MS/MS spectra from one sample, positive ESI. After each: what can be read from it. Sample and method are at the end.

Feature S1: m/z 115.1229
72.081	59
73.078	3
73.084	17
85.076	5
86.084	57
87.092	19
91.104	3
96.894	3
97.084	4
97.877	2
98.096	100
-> Ion C6H15N2+, likely [M+H]+ of C6H14N2; structure open. Confidence 0.97. Eluted at 49.8 min.
Annotated peaks: 72.081 C4H10N+ (loss of C2H5N); 85.076 C4H9N2+ (loss of C2H6); 87.092 C4H11N2+ (loss of C2H4); 98.096 C6H12N+ (loss of NH3)

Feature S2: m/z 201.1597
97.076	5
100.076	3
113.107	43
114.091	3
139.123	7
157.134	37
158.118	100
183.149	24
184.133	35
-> The ion is C10H21N2O2+. Confidence 0.99. Eluted at 50.4 min.
Annotated peaks: 97.076 C5H9N2+ (loss of C5H12O2); 113.107 C6H13N2+ (loss of C4H8O2); 139.123 C8H15N2+ (loss of C2H6O2); 157.134 C8H17N2O+ (loss of C2H4O); 158.118 C8H16NO2+ (loss of C2H5N); 183.149 C10H19N2O+ (loss of H2O); 184.133 C10H18NO2+ (loss of NH3)

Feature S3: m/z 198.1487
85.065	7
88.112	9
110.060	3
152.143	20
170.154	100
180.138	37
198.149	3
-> The ion is C11H20NO2+. Confidence 0.99. Eluted at 49.9 min.
Annotated peaks: 85.065 C5H9O+ (loss of C6H11NO); 88.112 C5H14N+ (loss of C6H6O2); 152.143 C10H18N+ (loss of CH2O2); 170.154 C10H20NO+ (loss of CO); 180.138 C11H18NO+ (loss of H2O); 198.149 C11H20NO2+ precursor

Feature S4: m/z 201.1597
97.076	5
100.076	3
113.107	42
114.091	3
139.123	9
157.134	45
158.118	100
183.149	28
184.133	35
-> The ion is C10H21N2O2+. Confidence 0.99. Eluted at 49.2 min.
Annotated peaks: 97.076 C5H9N2+ (loss of C5H12O2); 113.107 C6H13N2+ (loss of C4H8O2); 139.123 C8H15N2+ (loss of C2H6O2); 157.134 C8H17N2O+ (loss of C2H4O); 158.118 C8H16NO2+ (loss of C2H5N); 183.149 C10H19N2O+ (loss of H2O); 184.133 C10H18NO2+ (loss of NH3)

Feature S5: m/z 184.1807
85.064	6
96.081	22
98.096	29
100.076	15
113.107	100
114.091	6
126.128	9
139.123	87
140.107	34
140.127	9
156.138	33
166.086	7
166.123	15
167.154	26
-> The ion is C10H22N3+. Confidence 1.00. Eluted at 49.4 min.
Annotated peaks: 96.081 C6H10N+ (loss of C4H12N2); 98.096 C6H12N+ (loss of C4H10N2); 113.107 C6H13N2+ (loss of C4H9N); 126.128 C8H16N+ (loss of C2H6N2); 139.123 C8H15N2+ (loss of C2H7N); 167.154 C10H19N2+ (loss of NH3)

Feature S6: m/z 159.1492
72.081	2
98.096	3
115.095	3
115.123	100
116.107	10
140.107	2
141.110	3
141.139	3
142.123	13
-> Ion C8H19N2O+, likely [M+H]+ of C8H18N2O; structure open. Confidence 0.97. Eluted at 49.4 min.
Annotated peaks: 115.123 C6H15N2+ (loss of C2H4O); 116.107 C6H14NO+ (loss of C2H5N); 142.123 C8H16NO+ (loss of NH3)

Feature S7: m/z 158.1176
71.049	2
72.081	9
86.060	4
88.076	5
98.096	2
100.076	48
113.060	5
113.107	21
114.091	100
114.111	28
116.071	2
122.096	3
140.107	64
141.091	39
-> Ion C8H16NO2+, likely [M+H]+ of C8H15NO2; structure open. Confidence 0.88. Eluted at 50.1 min.
Annotated peaks: 72.081 C4H10N+ (loss of C4H6O2); 88.076 C4H10NO+ (loss of C4H6O); 100.076 C5H10NO+ (loss of C3H6O); 113.060 C6H9O2+ (loss of C2H7N); 114.091 C6H12NO+ (loss of C2H4O); 140.107 C8H14NO+ (loss of H2O); 141.091 C8H13O2+ (loss of NH3)

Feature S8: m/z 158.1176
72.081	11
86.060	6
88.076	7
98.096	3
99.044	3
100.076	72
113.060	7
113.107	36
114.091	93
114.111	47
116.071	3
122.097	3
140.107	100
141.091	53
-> Ion C8H16NO2+, likely [M+H]+ of C8H15NO2; structure open. Confidence 0.88. Eluted at 49.5 min.
Annotated peaks: 72.081 C4H10N+ (loss of C4H6O2); 86.060 C4H8NO+ (loss of C4H8O); 88.076 C4H10NO+ (loss of C4H6O); 100.076 C5H10NO+ (loss of C3H6O); 113.060 C6H9O2+ (loss of C2H7N); 114.091 C6H12NO+ (loss of C2H4O); 140.107 C8H14NO+ (loss of H2O); 141.091 C8H13O2+ (loss of NH3)

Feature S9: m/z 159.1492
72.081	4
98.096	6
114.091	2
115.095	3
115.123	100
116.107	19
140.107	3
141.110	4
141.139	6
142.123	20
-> Ion C8H19N2O+, likely [M+H]+ of C8H18N2O; structure open. Confidence 0.97. Eluted at 50.4 min.
Annotated peaks: 72.081 C4H10N+ (loss of C4H9NO); 98.096 C6H12N+ (loss of C2H7NO); 115.123 C6H15N2+ (loss of C2H4O); 116.107 C6H14NO+ (loss of C2H5N); 141.139 C8H17N2+ (loss of H2O); 142.123 C8H16NO+ (loss of NH3)

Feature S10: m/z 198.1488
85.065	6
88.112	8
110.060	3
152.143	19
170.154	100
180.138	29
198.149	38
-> The ion is C11H20NO2+. Confidence 0.99. Eluted at 49.2 min.
Annotated peaks: 85.065 C5H9O+ (loss of C6H11NO); 88.112 C5H14N+ (loss of C6H6O2); 152.143 C10H18N+ (loss of CH2O2); 170.154 C10H20NO+ (loss of CO); 180.138 C11H18NO+ (loss of H2O); 198.149 C11H20NO2+ precursor

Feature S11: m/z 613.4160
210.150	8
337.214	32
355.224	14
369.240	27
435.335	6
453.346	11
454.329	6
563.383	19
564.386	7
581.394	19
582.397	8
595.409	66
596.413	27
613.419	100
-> Ion C31H57N4O8+, likely [M+H]+ of C31H56N4O8; structure open. Confidence 0.97. Eluted at 50.8 min.
Candidates for C31H56N4O8 [M+H]+, with the chance of each: COC(=O)CCCCC(=O)NCCCCCCNC(=O)CCCCC(=O)NCCCCCCNC(=O)CCCCC(=O)O (in silico) (16%); none of these (84%)
Annotated peaks: 210.150 C12H20NO2+; 337.214 C18H29N2O4+; 355.224 C18H31N2O5+; 369.240 C19H33N2O5+; 563.383 C30H51N4O6+ (loss of CH6O2); 581.394 C30H53N4O7+ (loss of CH4O); 595.409 C31H55N4O7+ (loss of H2O); 613.419 C31H57N4O8+ precursor

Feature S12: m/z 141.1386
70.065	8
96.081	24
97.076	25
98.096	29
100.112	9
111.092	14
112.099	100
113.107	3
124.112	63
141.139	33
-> Ion C8H17N2+, likely [M+H]+ of C8H16N2; structure open. Confidence 0.98. Eluted at 49.7 min.
Annotated peaks: 70.065 C4H8N+ (loss of C4H9N); 96.081 C6H10N+ (loss of C2H7N); 97.076 C5H9N2+ (loss of C3H8); 98.096 C6H12N+ (loss of C2H5N); 100.112 C6H14N+ (loss of C2H3N); 111.092 C6H11N2+ (loss of C2H6); 124.112 C8H14N+ (loss of NH3); 141.139 C8H17N2+ precursor

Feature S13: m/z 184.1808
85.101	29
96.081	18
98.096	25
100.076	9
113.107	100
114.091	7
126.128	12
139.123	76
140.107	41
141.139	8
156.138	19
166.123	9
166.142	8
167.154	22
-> The ion is C10H22N3+. Confidence 1.00. Eluted at 50.5 min.
Annotated peaks: 85.101 C6H13+ (loss of C4H9N3); 96.081 C6H10N+ (loss of C4H12N2); 98.096 C6H12N+ (loss of C4H10N2); 113.107 C6H13N2+ (loss of C4H9N); 126.128 C8H16N+ (loss of C2H6N2); 139.123 C8H15N2+ (loss of C2H7N); 141.139 C8H17N2+ (loss of C2H5N); 167.154 C10H19N2+ (loss of NH3)

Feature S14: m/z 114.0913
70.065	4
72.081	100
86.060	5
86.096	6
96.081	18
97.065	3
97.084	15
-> The ion is C6H12NO+. Confidence 1.00. Eluted at 49.7 min.
Annotated peaks: 70.065 C4H8N+ (loss of C2H4O); 72.081 C4H10N+ (loss of C2H2O); 86.060 C4H8NO+ (loss of C2H4); 86.096 C5H12N+ (loss of CO); 96.081 C6H10N+ (loss of H2O)

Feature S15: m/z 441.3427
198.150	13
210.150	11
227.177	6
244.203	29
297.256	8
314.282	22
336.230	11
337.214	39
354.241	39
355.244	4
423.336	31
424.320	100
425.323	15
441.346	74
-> Ion C23H45N4O4+, likely [M+H]+ of C23H44N4O4; structure open. Confidence 0.99. Eluted at 50.1 min.
Annotated peaks: 198.150 C11H20NO2+; 210.150 C12H20NO2+; 227.177 C12H23N2O2+; 297.256 C17H33N2O2+ (loss of C6H12N2O2); 336.230 C20H32O4+•; 354.241 C18H32N3O4+ (loss of C5H13N); 424.320 C23H42N3O4+ (loss of NH3); 441.346 C23H45N4O4+ precursor

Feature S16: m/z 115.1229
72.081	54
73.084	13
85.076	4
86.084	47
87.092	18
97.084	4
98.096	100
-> Ion C6H15N2+, likely [M+H]+ of C6H14N2; structure open. Confidence 0.97. Eluted at 51.0 min.
Annotated peaks: 72.081 C4H10N+ (loss of C2H5N); 87.092 C4H11N2+ (loss of C2H4); 98.096 C6H12N+ (loss of NH3)

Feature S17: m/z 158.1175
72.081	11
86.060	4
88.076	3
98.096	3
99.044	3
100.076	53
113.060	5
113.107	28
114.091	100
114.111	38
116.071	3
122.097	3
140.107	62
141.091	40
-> Ion C8H16NO2+, likely [M+H]+ of C8H15NO2; structure open. Confidence 0.88. Eluted at 50.7 min.
Annotated peaks: 72.081 C4H10N+ (loss of C4H6O2); 86.060 C4H8NO+ (loss of C4H8O); 100.076 C5H10NO+ (loss of C3H6O); 113.060 C6H9O2+ (loss of C2H7N); 114.091 C6H12NO+ (loss of C2H4O); 140.107 C8H14NO+ (loss of H2O); 141.091 C8H13O2+ (loss of NH3)

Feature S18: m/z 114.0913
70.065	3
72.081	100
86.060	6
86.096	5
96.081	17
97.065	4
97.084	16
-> The ion is C6H12NO+. Confidence 1.00. Eluted at 50.3 min.
Annotated peaks: 72.081 C4H10N+ (loss of C2H2O); 86.060 C4H8NO+ (loss of C2H4); 86.096 C5H12N+ (loss of CO); 96.081 C6H10N+ (loss of H2O); 97.065 C6H9O+ (loss of NH3)

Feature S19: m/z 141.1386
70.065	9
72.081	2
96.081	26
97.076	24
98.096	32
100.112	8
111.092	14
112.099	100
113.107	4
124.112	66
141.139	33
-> Ion C8H17N2+, likely [M+H]+ of C8H16N2; structure open. Confidence 0.98. Eluted at 50.8 min.
Annotated peaks: 70.065 C4H8N+ (loss of C4H9N); 96.081 C6H10N+ (loss of C2H7N); 97.076 C5H9N2+ (loss of C3H8); 98.096 C6H12N+ (loss of C2H5N); 100.112 C6H14N+ (loss of C2H3N); 111.092 C6H11N2+ (loss of C2H6); 113.107 C6H13N2+ (loss of C2H4); 124.112 C8H14N+ (loss of NH3); 141.139 C8H17N2+ precursor

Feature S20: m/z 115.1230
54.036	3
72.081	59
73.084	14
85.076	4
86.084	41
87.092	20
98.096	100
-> The ion is C6H15N2+. Confidence 1.00. Eluted at 50.4 min.
Annotated peaks: 72.081 C4H10N+ (loss of C2H5N); 87.092 C4H11N2+ (loss of C2H4); 98.096 C6H12N+ (loss of NH3)

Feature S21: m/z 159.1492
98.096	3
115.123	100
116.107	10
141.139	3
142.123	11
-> Ion C8H19N2O+, likely [M+H]+ of C8H18N2O; structure open. Confidence 0.96. Eluted at 50.9 min.
Annotated peaks: 115.123 C6H15N2+ (loss of C2H4O); 116.107 C6H14NO+ (loss of C2H5N); 142.123 C8H16NO+ (loss of NH3)

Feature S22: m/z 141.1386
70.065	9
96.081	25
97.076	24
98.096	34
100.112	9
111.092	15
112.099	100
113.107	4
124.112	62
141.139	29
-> Ion C8H17N2+, likely [M+H]+ of C8H16N2; structure open. Confidence 0.98. Eluted at 50.3 min.
Annotated peaks: 70.065 C4H8N+ (loss of C4H9N); 96.081 C6H10N+ (loss of C2H7N); 97.076 C5H9N2+ (loss of C3H8); 98.096 C6H12N+ (loss of C2H5N); 100.112 C6H14N+ (loss of C2H3N); 111.092 C6H11N2+ (loss of C2H6); 113.107 C6H13N2+ (loss of C2H4); 124.112 C8H14N+ (loss of NH3); 141.139 C8H17N2+ precursor

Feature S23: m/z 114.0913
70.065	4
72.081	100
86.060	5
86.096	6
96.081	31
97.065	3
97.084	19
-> The ion is C6H12NO+. Confidence 1.00. Eluted at 50.8 min.
Annotated peaks: 72.081 C4H10N+ (loss of C2H2O); 86.060 C4H8NO+ (loss of C2H4); 86.096 C5H12N+ (loss of CO); 96.081 C6H10N+ (loss of H2O)

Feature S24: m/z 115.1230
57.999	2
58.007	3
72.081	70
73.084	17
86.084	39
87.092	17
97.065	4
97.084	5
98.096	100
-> Ion C6H15N2+, likely [M+H]+ of C6H14N2; structure open. Confidence 0.97. Eluted at 49.3 min.
Annotated peaks: 72.081 C4H10N+ (loss of C2H5N); 87.092 C4H11N2+ (loss of C2H4); 98.096 C6H12N+ (loss of NH3)

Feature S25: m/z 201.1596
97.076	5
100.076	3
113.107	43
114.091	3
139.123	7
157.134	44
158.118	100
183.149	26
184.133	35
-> The ion is C10H21N2O2+. Confidence 0.99. Eluted at 51.0 min.
Annotated peaks: 97.076 C5H9N2+ (loss of C5H12O2); 113.107 C6H13N2+ (loss of C4H8O2); 139.123 C8H15N2+ (loss of C2H6O2); 157.134 C8H17N2O+ (loss of C2H4O); 158.118 C8H16NO2+ (loss of C2H5N); 183.149 C10H19N2O+ (loss of H2O); 184.133 C10H18NO2+ (loss of NH3)

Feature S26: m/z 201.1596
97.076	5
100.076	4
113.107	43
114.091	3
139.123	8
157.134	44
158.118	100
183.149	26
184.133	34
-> The ion is C10H21N2O2+. Confidence 0.99. Eluted at 49.7 min.
Annotated peaks: 97.076 C5H9N2+ (loss of C5H12O2); 113.107 C6H13N2+ (loss of C4H8O2); 139.123 C8H15N2+ (loss of C2H6O2); 157.134 C8H17N2O+ (loss of C2H4O); 158.118 C8H16NO2+ (loss of C2H5N); 183.149 C10H19N2O+ (loss of H2O); 184.133 C10H18NO2+ (loss of NH3)

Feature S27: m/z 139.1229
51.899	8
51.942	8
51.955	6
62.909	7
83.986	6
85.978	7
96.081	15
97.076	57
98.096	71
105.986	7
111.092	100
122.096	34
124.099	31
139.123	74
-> The ion is C8H15N2+. Confidence 1.00. Eluted at 49.7 min.
Annotated peaks: 96.081 C6H10N+ (loss of C2H5N); 97.076 C5H9N2+ (loss of C3H6); 98.096 C6H12N+ (loss of C2H3N); 111.092 C6H11N2+ (loss of C2H4); 122.096 C8H12N+ (loss of NH3); 139.123 C8H15N2+ precursor

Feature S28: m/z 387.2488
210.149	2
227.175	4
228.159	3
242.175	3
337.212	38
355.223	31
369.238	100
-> Ion C19H35N2O6+, likely [M+H]+ of C19H34N2O6; structure open. Confidence 0.99. Eluted at 49.6 min.
Candidates for C19H34N2O6 [M+H]+, with the chance of each: COC(=O)CCCCC(=O)NCCCCCCNC(=O)CCCCC(=O)O (in silico) (14%); none of these (86%)
Annotated peaks: 337.212 C18H29N2O4+ (loss of CH6O2); 355.223 C18H31N2O5+ (loss of CH4O); 369.238 C19H33N2O5+ (loss of H2O)

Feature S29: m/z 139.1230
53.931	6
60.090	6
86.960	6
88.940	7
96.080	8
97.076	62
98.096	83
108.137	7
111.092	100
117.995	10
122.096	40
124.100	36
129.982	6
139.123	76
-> The ion is C8H15N2+. Confidence 1.00. Eluted at 50.3 min.
Annotated peaks: 96.080 C6H10N+ (loss of C2H5N); 97.076 C5H9N2+ (loss of C3H6); 98.096 C6H12N+ (loss of C2H3N); 111.092 C6H11N2+ (loss of C2H4); 122.096 C8H12N+ (loss of NH3); 139.123 C8H15N2+ precursor

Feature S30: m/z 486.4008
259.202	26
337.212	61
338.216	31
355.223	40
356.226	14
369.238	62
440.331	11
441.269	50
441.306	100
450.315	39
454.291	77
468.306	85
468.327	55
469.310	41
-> No annotation. Eluted at 50.2 min.

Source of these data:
Source given for the study: environmental samples
Mass spectrometer: LTQ Orbitrap Velos Pro
Study design: Stream water from hydraulic-fracturing-impacted and unimpacted streams was amended with the biocide DBNPA and incubated in microcosms. The study looks for DBNPA degradation products and brominated by-products over time in biotic and abiotic microcosms.
Treatment: DBNPA biocide
Health: hydraulic fracturing unimpacted
Setting: West Elk stream
Microcosm type: abiotic
Time: day 0
Material: stream water
Study: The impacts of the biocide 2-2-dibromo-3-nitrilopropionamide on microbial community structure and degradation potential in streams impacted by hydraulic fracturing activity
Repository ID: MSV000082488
